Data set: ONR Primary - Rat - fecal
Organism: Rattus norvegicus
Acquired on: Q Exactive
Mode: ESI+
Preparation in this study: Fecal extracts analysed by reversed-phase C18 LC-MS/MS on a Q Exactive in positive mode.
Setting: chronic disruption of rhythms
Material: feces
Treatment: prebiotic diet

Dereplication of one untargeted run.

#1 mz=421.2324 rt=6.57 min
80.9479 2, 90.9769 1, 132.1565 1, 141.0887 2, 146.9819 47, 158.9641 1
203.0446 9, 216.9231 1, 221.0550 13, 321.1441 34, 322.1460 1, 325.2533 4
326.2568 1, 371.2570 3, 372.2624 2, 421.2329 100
C18H39NaO7P+; most likely C18H39O7P as [M+Na]+. No structure assigned. Class: Organic phosphoric acids and derivatives.
Peaks:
146.9819: C2H5NaO4P+
203.0446: C6H13NaO4P+
221.0550: C6H15NaO5P+
321.1441: C12H27NaO6P+
421.2329: precursor
Possible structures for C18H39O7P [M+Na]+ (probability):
Tri(butoxyethyl)phosphate, CCCCOCCOP(=O)(OCCOCCCC)OCCOCCCC (17%)
not listed (83%)

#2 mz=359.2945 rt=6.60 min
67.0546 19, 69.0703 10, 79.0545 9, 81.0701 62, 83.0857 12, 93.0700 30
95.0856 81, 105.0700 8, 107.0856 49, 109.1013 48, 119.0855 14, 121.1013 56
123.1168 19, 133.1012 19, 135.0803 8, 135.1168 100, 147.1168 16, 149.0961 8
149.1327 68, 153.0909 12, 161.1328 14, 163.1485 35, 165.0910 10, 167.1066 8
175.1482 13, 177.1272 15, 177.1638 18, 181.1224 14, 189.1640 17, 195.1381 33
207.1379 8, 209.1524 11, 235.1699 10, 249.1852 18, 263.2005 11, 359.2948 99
[M+H-H2O]+ of Lithocholic acid (C24H40O3); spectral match. OC(=O)CCC(C)C1CCC2C3CCC4CC(O)CCC4(C)C3CCC12C.
Peaks:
67.0546: C5H7+
69.0703: C5H9+
79.0545: C6H7+
81.0701: C6H9+
83.0857: C6H11+
93.0700: C7H9+
95.0856: C7H11+
105.0700: C8H9+
107.0856: C8H11+
109.1013: C8H13+
119.0855: C9H11+
121.1013: C9H13+
123.1168: C9H15+
133.1012: C10H13+
135.0803: C9H11O+
135.1168: C10H15+
147.1168: C11H15+
149.0961: C10H13O+
149.1327: C11H17+
153.0909: C9H13O2+
161.1328: C12H17+
163.1485: C12H19+
167.1066: C10H15O2+
175.1482: C13H19+
177.1272: C12H17O+
177.1638: C13H21+
181.1224: C11H17O2+
189.1640: C14H21+
195.1381: C12H19O2+
207.1379: C13H19O2+
235.1699: C15H23O2+
249.1852: C16H25O2+
263.2005: C17H27O2+ (C7H12 lost)
359.2948: precursor

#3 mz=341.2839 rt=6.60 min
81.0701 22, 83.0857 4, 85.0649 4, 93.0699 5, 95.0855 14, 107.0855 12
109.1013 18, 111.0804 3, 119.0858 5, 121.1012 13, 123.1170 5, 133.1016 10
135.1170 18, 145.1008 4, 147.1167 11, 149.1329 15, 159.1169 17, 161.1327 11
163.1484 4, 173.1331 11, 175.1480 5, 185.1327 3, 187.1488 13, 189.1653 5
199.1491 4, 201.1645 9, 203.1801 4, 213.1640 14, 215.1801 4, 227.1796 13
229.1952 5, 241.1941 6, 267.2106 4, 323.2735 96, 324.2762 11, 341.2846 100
Ion formula C24H37O+; adduct and structure open.
Peaks:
81.0701: C6H9+
93.0699: C7H9+
95.0855: C7H11+
107.0855: C8H11+
109.1013: C8H13+
119.0858: C9H11+
121.1012: C9H13+
123.1170: C9H15+
133.1016: C10H13+
135.1170: C10H15+
145.1008: C11H13+
147.1167: C11H15+
149.1329: C11H17+
159.1169: C12H15+
161.1327: C12H17+
163.1484: C12H19+
173.1331: C13H17+
175.1480: C13H19+
187.1488: C14H19+
201.1645: C15H21+
213.1640: C16H21+
227.1796: C17H23+
229.1952: C17H25+
267.2106: C20H27+ (C4H10O lost)
323.2735: C24H35+ (H2O lost)
341.2846: precursor
Possible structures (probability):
CC(CCC=O)C1CCC2C3CCC4CC(O)CCC4(C)C3=CCC12C as [M+H-H2O]+ (4%)
CC(=O)CCCC1CCC2C3CC=C4CC(O)CCC4(C)C3CCC12C as [M+H-H2O]+ (3%)
Lithocholic acid, CC(CCC(=O)O)C1CCC2C3CCC4CC(O)CCC4(C)C3CCC12C as [M+H-2H2O]+ (3%)
not listed (90%)

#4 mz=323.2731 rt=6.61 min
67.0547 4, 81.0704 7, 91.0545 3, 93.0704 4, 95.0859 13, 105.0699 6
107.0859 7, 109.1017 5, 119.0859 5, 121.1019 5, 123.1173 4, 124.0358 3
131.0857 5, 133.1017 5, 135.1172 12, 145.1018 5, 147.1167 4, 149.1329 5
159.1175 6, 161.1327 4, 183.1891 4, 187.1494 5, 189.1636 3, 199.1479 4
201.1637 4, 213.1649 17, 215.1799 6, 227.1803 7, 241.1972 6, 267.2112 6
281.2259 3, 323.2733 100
Ion formula C24H35+; adduct and structure open.
Peaks:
67.0547: C5H7+
81.0704: C6H9+
91.0545: C7H7+
93.0704: C7H9+
95.0859: C7H11+
105.0699: C8H9+
107.0859: C8H11+
109.1017: C8H13+
119.0859: C9H11+
121.1019: C9H13+
123.1173: C9H15+
131.0857: C10H11+
133.1017: C10H13+
135.1172: C10H15+
145.1018: C11H13+
147.1167: C11H15+
149.1329: C11H17+
159.1175: C12H15+
161.1327: C12H17+
189.1636: C14H21+
199.1479: C15H19+
201.1637: C15H21+
213.1649: C16H21+
215.1799: C16H23+
227.1803: C17H23+ (C7H12 lost)
267.2112: C20H27+ (C4H8 lost)
281.2259: C21H29+ (C3H6 lost)
323.2733: precursor

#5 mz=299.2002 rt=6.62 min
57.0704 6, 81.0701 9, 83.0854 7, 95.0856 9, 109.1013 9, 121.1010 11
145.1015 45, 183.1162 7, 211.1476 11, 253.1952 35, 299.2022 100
Ion formula C20H27O2+; adduct and structure open.
Peaks:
57.0704: C4H9+
81.0701: C6H9+
83.0854: C6H11+
95.0856: C7H11+
109.1013: C8H13+
121.1010: C9H13+
145.1015: C11H13+
183.1162: C14H15+
211.1476: C16H19+ (C4H8O2 lost)
253.1952: C19H25+ (CH2O2 lost)
299.2022: precursor

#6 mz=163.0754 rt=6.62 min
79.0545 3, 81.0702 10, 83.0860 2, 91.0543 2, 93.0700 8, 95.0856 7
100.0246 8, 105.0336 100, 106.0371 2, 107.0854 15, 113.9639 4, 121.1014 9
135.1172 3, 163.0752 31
Ion formula C10H11O2+; adduct and structure open.
Peaks:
81.0702: C6H9+ (C4H2O2 lost)
93.0700: C7H9+ (C3H2O2 lost)
105.0336: C7H5O+ (C3H6O lost)
107.0854: C8H11+ (C2O2 lost)
163.0752: precursor

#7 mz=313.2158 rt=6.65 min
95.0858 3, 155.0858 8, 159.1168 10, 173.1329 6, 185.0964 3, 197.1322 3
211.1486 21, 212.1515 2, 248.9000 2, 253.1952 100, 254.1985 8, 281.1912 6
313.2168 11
Ion formula C21H29O2+; adduct and structure open. Class: Prenol lipids.
Peaks:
155.0858: C12H11+
159.1168: C12H15+
173.1329: C13H17+
211.1486: C16H19+
253.1952: C19H25+ (C2H4O2 lost)
281.1912: C20H25O+ (CH4O lost)
313.2168: precursor

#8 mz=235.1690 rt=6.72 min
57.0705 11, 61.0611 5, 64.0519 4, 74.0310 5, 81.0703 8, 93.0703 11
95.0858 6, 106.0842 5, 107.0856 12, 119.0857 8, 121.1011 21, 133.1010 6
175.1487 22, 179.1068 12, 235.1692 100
Ion formula C15H23O2+; adduct and structure open.
Peaks:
57.0705: C4H9+
81.0703: C6H9+
93.0703: C7H9+
95.0858: C7H11+
107.0856: C8H11+
119.0857: C9H11+
121.1011: C9H13+
133.1010: C10H13+
175.1487: C13H19+ (C2H4O2 lost)
179.1068: C11H15O2+ (C4H8 lost)
235.1692: precursor
